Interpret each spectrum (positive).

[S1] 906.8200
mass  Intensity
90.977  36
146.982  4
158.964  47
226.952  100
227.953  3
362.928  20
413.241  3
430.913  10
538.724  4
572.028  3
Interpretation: Not annotated. Elutes at 7.7 min.

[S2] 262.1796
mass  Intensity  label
57.070  7  C4H9+
58.066  26  C3H8N+
59.061  3
90.977  3
121.966  2
124.087  2
138.102  2
144.982  3
162.993  2
181.003  2
189.091  7  C12H13O2+ loss of C4H11N
206.117  2  C12H16NO2+ loss of C4H8
245.154  3  C16H21O2+ loss of NH3
262.180  100  precursor
Interpretation: Ion formula C16H24NO2+; adduct and structure open. Elutes at 7.7 min.

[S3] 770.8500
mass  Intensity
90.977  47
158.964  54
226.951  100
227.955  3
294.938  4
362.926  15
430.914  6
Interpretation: No confident match or formula. Elutes at 7.7 min.

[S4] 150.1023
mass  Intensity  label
68.050  7  C4H6N+ loss of C4H6N2
83.060  3  C4H7N2+ loss of C4H5N
89.060  2
91.054  6  C7H7+ loss of CH5N3
105.033  6
108.081  3  C7H10N+ loss of CH2N2
109.076  31  C6H9N2+ loss of C2H3N
110.060  8
110.071  4  C5H8N3+ loss of C3H4
110.084  21
123.092  6  C7H11N2+ loss of HCN
133.076  16  C8H9N2+ loss of NH3
134.071  7  C7H8N3+ loss of CH4
150.102  100  precursor
Interpretation: Ion formula C8H12N3+; adduct and structure open. Elutes at 7.3 min.

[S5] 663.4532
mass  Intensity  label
57.070  30
59.050  10
87.044  4
327.077  26  C18H16O4P+
383.141  45  C22H24O4P+
384.144  8
439.203  65  C26H32O4P+
440.207  16
495.265  100  C30H40O4P+
496.269  29
551.328  46  C34H48O4P+
552.332  16
607.391  24  C38H56O4P+ loss of C4H8
608.393  9
Interpretation: C42H63O4P, seen as [M+H]+. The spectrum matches Tris(2,4-di-tert-butylphenyl)phosphate, CC(C)(C)c1ccc(OP(=O)(Oc2ccc(C(C)(C)C)cc2C(C)(C)C)Oc2ccc(C(C)(C)C)cc2C(C)(C)C)c(C(C)(C)C)c1 (MSI level 2). Elutes at 7.2 min.

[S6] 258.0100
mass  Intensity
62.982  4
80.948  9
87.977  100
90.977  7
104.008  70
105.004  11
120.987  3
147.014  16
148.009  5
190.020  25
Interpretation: No confident match or formula. Elutes at 7.3 min.

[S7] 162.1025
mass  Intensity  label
90.977  1
94.065  1  C6H8N+ loss of C3H4N2
105.033  4
121.076  3  C7H9N2+ loss of C2H3N
122.071  5  C6H8N3+ loss of C3H4
122.084  2  C7H10N2+•
122.096  2  C8H12N+ loss of CN2
123.079  2  C6H9N3+•
135.092  1  C8H11N2+ loss of HCN
136.087  1  C7H10N3+ loss of C2H2
140.082  2
145.076  1  C9H9N2+ loss of NH3
146.096  1
162.102  100  precursor
Interpretation: Ion formula C9H12N3+; adduct and structure open. Elutes at 7.7 min.

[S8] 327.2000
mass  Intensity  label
73.029  20  C3H5O2+
87.044  9  C4H7O2+
89.060  100  C4H9O2+
98.984  8
133.086  51  C6H13O3+
177.112  10  C8H17O4+
283.175  18  C12H27O7+ loss of C2H4O
327.200  8  precursor
Interpretation: [M+H]+ of C14H30O8: heptaethylene glycol, OCCOCCOCCOCCOCCOCCOCCO, or an isomer much like it. Elutes at 8.2 min.
Structure candidates for C14H30O8 [M+H]+, most likely first: 50% heptaethylene glycol, OCCOCCOCCOCCOCCOCCOCCO; 50% something else

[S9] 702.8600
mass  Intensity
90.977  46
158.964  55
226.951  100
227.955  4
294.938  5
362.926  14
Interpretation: No confident match or formula. Elutes at 7.7 min.

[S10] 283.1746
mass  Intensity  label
73.029  25
87.044  10  C4H7O2+
89.060  100  C4H9O2+
133.086  60  C6H13O3+
163.075  6
177.112  12  C8H17O4+
239.149  42  C10H23O6+ loss of C2H4O
283.175  7  precursor
Interpretation: [M+H]+ of C12H26O7. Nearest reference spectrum Hexaethylene glycol, OCCOCCOCCOCCOCCOCCO; the fit is partial, so an isomer is as likely. Possibly an in-source product of S8. Elutes at 8.2 min.

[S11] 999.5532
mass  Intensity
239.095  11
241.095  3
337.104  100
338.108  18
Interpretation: Unknown. Elutes at 7.2 min.

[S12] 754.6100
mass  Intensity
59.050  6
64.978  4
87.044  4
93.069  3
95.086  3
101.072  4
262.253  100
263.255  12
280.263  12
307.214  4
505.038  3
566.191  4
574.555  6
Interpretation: No confident match or formula. Elutes at 6.9 min.

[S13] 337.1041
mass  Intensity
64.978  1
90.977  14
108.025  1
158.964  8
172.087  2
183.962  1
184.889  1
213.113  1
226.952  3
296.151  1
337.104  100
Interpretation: Not annotated. Elutes at 7.2 min.

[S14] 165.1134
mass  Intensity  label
59.061  5  C2H7N2+
81.042  3
83.060  26  C4H7N2+ loss of C4H6N2
107.060  44  C6H7N2+ loss of C2H6N2
123.092  4
124.087  100  C6H10N3+ loss of C2H3N
125.071  9
125.082  24  C5H9N4+ loss of C3H4
148.087  69  C8H10N3+ loss of NH3
149.082  4  C7H9N4+ loss of CH4
149.091  5
165.113  54  precursor
Interpretation: Ion formula C8H13N4+; adduct and structure open. Elutes at 7.7 min.

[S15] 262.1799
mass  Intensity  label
57.070  7  C4H9+
58.066  21  C3H8N+
59.061  3
64.978  1
94.871  1
124.087  2
139.086  2
160.087  1
189.091  7  C12H13O2+ loss of C4H11N
202.099  2
205.123  2  C13H17O2+ loss of C3H7N
215.002  2
245.154  3  C16H21O2+ loss of NH3
262.180  100  precursor
Interpretation: Ion formula C16H24NO2+; adduct and structure open. Elutes at 7.3 min.

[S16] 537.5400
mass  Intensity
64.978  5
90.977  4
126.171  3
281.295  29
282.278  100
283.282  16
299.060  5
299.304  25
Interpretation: Unknown. Elutes at 7.6 min.

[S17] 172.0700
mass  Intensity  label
59.061  3
72.045  6  C3H6NO+
89.071  8  C3H9N2O+ loss of C3HNO2
130.061  100  C4H8N3O2+ loss of C2H2O
131.065  4
172.072  4  precursor
Interpretation: C6H10N3O3+; most likely C6H9N3O3 as [M+H]+. No structure assigned. Elutes at 7.1 min.

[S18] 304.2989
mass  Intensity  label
58.066  14  C3H8N+
59.061  2
64.978  5
87.977  2
91.054  52  C7H7+
101.071  9
104.008  2
113.060  7
170.030  8
190.020  2
212.237  24  C14H30N+ loss of C7H8
213.240  5
304.299  100  precursor
Interpretation: [M]+ of C21H38N: Benzododecinium, CCCCCCCCCCCC[N+](C)(C)Cc1ccccc1, or an isomer much like it. Elutes at 7.6 min.
Structure candidates for C21H38N [M]+, most likely first: 95% Benzododecinium, CCCCCCCCCCCC[N+](C)(C)Cc1ccccc1; 5% something else

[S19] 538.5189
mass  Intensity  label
82.065  4
252.268  9  C17H34N+
264.268  100  C18H34N+
265.272  17
281.295  3
282.278  20  C18H36NO+
283.281  4
520.511  4
Interpretation: ceramide; Cer 18:1;O2/16:0; C34H67NO3; [M+H]+. Double-bond positions are not determined. Elutes at 7.1 min.

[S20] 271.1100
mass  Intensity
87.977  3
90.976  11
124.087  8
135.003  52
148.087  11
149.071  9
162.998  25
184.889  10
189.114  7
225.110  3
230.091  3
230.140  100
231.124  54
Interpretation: No confident match or formula. Elutes at 7.5 min.

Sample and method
Species: Homo sapiens
Instrument: Q Exactive
Sample: extract: ethanol-water (9:1); material: feces; method: C18 reverse phase, positive ESI, Q Exactive; time: day 2
